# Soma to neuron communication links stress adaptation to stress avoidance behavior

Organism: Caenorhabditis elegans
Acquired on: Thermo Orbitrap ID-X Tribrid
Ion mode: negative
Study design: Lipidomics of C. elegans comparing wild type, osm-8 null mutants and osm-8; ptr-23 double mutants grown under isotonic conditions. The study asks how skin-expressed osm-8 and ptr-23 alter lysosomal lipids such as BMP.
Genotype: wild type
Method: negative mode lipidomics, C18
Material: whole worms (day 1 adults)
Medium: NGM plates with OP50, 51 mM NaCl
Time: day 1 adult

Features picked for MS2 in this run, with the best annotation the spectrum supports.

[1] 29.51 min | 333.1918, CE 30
59.014	999	C2H3O2-
87.009	325	C3H3O3-
220.001	200
320.769	205
Assignment: Ion formula C16H29O7-; adduct and structure open.

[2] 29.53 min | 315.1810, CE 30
59.014	999	C2H3O2-
73.029	230	C3H5O2-
87.009	290	C3H3O3-
138.996	173
263.844	174
315.182	195	precursor
Assignment: Ion formula C16H27O6-; adduct and structure open.

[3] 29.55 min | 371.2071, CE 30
58.048	315
59.014	999	C2H3O2-
87.009	463	C3H3O3-
218.147	315
242.058	329
Assignment: Ion formula C19H31O7-; adduct and structure open.

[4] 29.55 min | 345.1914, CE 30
59.014	999	C2H3O2-
87.009	269	C3H3O3-
113.061	214	C6H9O2-
195.862	217
Assignment: Ion formula C17H29O7-; adduct and structure open.

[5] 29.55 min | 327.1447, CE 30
57.034	544	C3H5O-
59.014	999	C2H3O2-
97.066	476	C6H9O-
199.933	430
Assignment: Ion formula C16H23O7-; adduct and structure open.

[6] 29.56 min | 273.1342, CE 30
57.035	169	C3H5O-
59.014	885	C2H3O2-
87.009	445	C3H3O3- loss of C10H18O3
97.066	139	C6H9O- loss of C7H12O5
99.045	109	C5H7O2- loss of C8H14O4
113.061	122	C6H9O2- loss of C7H12O4
143.071	106	C7H11O3- loss of C6H10O3
169.087	166	C9H13O3- loss of C4H8O3
213.077	825	C10H13O5- loss of C3H8O
273.135	999	precursor
Assignment: Ion formula C13H21O6-; adduct and structure open.

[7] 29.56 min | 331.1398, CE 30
52.953	94
59.014	999	C2H3O2-
87.009	130	C3H3O3-
264.006	108
271.119	202	C13H19O6- loss of C2H4O2
Assignment: Ion formula C15H23O8-; adduct and structure open.

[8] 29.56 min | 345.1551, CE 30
59.014	999	C2H3O2-
87.009	420	C3H3O3-
118.058	155
190.983	191	C5H3O8- loss of C11H22
225.182	168
345.155	407	precursor
Assignment: Ion formula C16H25O8-; adduct and structure open.

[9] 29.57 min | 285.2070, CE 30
59.014	624	C2H3O2-
61.989	280
121.030	324	C7H5O2- loss of C9H24O2
158.192	277
285.208	999	precursor
Assignment: Ion formula C16H29O4-; adduct and structure open.

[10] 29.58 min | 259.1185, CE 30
59.014	917	C2H3O2-
87.009	905	C3H3O3- loss of C9H16O3
124.941	236
143.072	366	C7H11O3- loss of C5H8O3
259.119	999	precursor
Assignment: Ion formula C12H19O6-; adduct and structure open.

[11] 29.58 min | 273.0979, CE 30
51.913	393
55.041	399
59.014	999	C2H3O2-
87.009	845	C3H3O3- loss of C9H14O4
193.893	326
213.077	835	C10H13O5- loss of C2H4O2
273.098	976	precursor
Assignment: Ion formula C12H17O7-; adduct and structure open.

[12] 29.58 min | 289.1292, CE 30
59.014	999	C2H3O2-
87.009	325	C3H3O3-
99.860	280
106.116	256
113.061	409	C6H9O2- loss of C7H12O5
171.086	291
205.239	243
289.130	349	precursor
Assignment: Ion formula C13H21O7-; adduct and structure open.

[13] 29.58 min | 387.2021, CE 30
59.014	999	C2H3O2-
87.009	446	C3H3O3-
127.110	267
141.017	663
234.229	227
387.203	517	precursor
Assignment: Ion formula C19H31O8-; adduct and structure open.

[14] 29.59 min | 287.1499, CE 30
59.014	999	C2H3O2-
99.045	188	C5H7O2- loss of C9H16O4
211.839	156
220.924	134
Assignment: Ion formula C14H23O6-; adduct and structure open.

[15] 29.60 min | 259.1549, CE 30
59.014	648	C2H3O2-
59.064	221
79.004	223	CH3O4- loss of C12H20O
87.009	999	C3H3O3- loss of C10H20O2
99.045	472	C5H7O2- loss of C8H16O3
143.072	465	C7H11O3- loss of C6H12O2
259.154	337	precursor
Assignment: Ion formula C13H23O5-; adduct and structure open.

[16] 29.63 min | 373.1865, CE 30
57.035	150	C3H5O-
59.014	999	C2H3O2-
87.009	304	C3H3O3-
95.050	82	C6H7O-
97.066	108	C6H9O-
99.045	95	C5H7O2-
113.061	161	C6H9O2-
127.001	102
143.071	113	C7H11O3-
313.167	85
Assignment: Ion formula C18H29O8-; adduct and structure open.

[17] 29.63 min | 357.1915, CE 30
58.085	272
59.014	999	C2H3O2-
87.009	547	C3H3O3-
211.774	315
Assignment: Ion formula C18H29O7-; adduct and structure open.

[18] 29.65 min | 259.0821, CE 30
59.014	767	C2H3O2-
87.009	999	C3H3O3- loss of C8H12O4
143.072	368	C7H11O3- loss of C4H4O4
259.085	475	precursor
Assignment: Ion formula C11H15O7-; adduct and structure open.

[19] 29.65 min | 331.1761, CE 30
59.014	999	C2H3O2-
61.988	85
73.902	88
87.009	130	C3H3O3-
97.065	87	C6H9O-
271.118	139	C13H19O6- loss of C3H8O
Assignment: Ion formula C16H27O7-; adduct and structure open.

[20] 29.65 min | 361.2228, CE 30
59.014	999	C2H3O2-
102.028	296
113.060	320	C6H9O2-
325.342	320
Assignment: Ion formula C18H33O7-; adduct and structure open.

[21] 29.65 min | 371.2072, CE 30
59.014	999	C2H3O2-
87.009	650	C3H3O3-
270.914	421
303.785	392
371.211	481	precursor
Assignment: Ion formula C19H31O7-; adduct and structure open.

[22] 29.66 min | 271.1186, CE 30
59.014	359	C2H3O2-
73.029	146	C3H5O2- loss of C10H14O4
87.009	429	C3H3O3- loss of C10H16O3
97.066	144	C6H9O- loss of C7H10O5
183.103	280	C10H15O3- loss of C3H4O3
211.919	138
213.150	149
227.129	195	C12H19O4- loss of CO2
229.929	190
271.120	999	precursor
Assignment: Ion formula probably C13H19O6-.

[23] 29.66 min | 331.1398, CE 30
59.014	999	C2H3O2-
159.942	95
232.223	80
271.120	186
Assignment: Ion formula C15H23O8-; adduct and structure open.

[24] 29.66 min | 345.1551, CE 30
59.014	999	C2H3O2-
84.994	225	C3HO3-
87.009	547	C3H3O3-
106.079	233	C8H10-•
116.007	231
191.999	235
Assignment: Ion formula C16H25O8-; adduct and structure open.

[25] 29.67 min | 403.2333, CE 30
59.014	999	C2H3O2-
81.039	256
101.856	311
113.061	376	C6H9O2-
194.849	274
Assignment: Ion formula C20H35O8-; adduct and structure open.

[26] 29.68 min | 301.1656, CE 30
59.014	999	C2H3O2-
87.009	212	C3H3O3-
99.045	276	C5H7O2-
165.828	200
301.164	220	precursor
Assignment: Ion formula C15H25O6-; adduct and structure open.

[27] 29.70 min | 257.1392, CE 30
59.014	598	C2H3O2- loss of C11H18O3
87.009	669	C3H3O3- loss of C10H18O2
97.067	445	C6H9O- loss of C7H12O4
153.092	765	C9H13O2- loss of C4H8O3
257.139	999	precursor
Assignment: Ion formula C13H21O5-; adduct and structure open.

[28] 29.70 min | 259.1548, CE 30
59.014	865	C2H3O2-
82.952	280
87.009	999	C3H3O3- loss of C10H20O2
132.874	246
143.071	342	C7H11O3- loss of C6H12O2
162.036	278
259.154	590	precursor
Assignment: Ion formula C13H23O5-; adduct and structure open.

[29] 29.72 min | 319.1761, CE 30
57.035	196	C3H5O-
59.014	999	C2H3O2-
87.009	371	C3H3O3-
219.922	201
236.971	205
259.153	271
Assignment: Ion formula C15H27O7-; adduct and structure open.

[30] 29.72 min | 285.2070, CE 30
59.014	999	C2H3O2-
122.968	431
240.775	431
285.208	939	precursor
Assignment: Ion formula C16H29O4-; adduct and structure open.

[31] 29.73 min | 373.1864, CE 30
57.035	166	C3H5O-
59.014	999	C2H3O2-
87.009	281	C3H3O3-
95.050	87	C6H7O-
97.066	100	C6H9O-
99.045	92	C5H7O2-
113.061	164	C6H9O2-
127.001	111
143.071	116	C7H11O3-
313.167	80
Assignment: Ion formula C18H29O8-; adduct and structure open.

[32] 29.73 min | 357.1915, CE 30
56.053	276
59.014	999	C2H3O2-
87.009	427	C3H3O3-
113.061	387	C6H9O2-
143.073	533
Assignment: Ion formula C18H29O7-; adduct and structure open.

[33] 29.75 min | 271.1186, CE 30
57.035	185	C3H5O-
59.014	380	C2H3O2-
73.029	176	C3H5O2- loss of C10H14O4
87.009	491	C3H3O3- loss of C10H16O3
97.066	198	C6H9O- loss of C7H10O5
183.103	272	C10H15O3- loss of C3H4O3
211.919	174
227.129	182	C12H19O4- loss of CO2
229.929	180
271.119	999	precursor
Assignment: C13H19O6-; most likely C13H20O6 as [M-H]-. No structure assigned.

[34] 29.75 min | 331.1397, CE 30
57.035	101	C3H5O-
59.014	999	C2H3O2-
87.009	112	C3H3O3-
271.119	136	C13H19O6- loss of C2H4O2
Assignment: Ion formula C15H23O8-; adduct and structure open.

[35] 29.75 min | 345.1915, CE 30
59.014	999	C2H3O2-
87.009	310	C3H3O3-
113.061	178	C6H9O2-
125.834	128
Assignment: Ion formula C17H29O7-; adduct and structure open.

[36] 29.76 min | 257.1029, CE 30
55.899	643
57.035	879	C3H5O-
87.008	795	C3H3O3- loss of C9H14O3
137.061	807	C8H9O2- loss of C4H8O4
204.868	607
257.105	999	precursor
Assignment: Ion formula C12H17O6-; adduct and structure open.

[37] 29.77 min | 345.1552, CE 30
59.014	999	C2H3O2-
87.009	329	C3H3O3-
113.061	277	C6H9O2-
123.918	210
345.155	463	precursor
Assignment: Ion formula C16H25O8-; adduct and structure open.

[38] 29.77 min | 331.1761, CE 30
59.014	999	C2H3O2-
87.009	112	C3H3O3-
218.079	74
271.117	99
Assignment: Ion formula C16H27O7-; adduct and structure open.
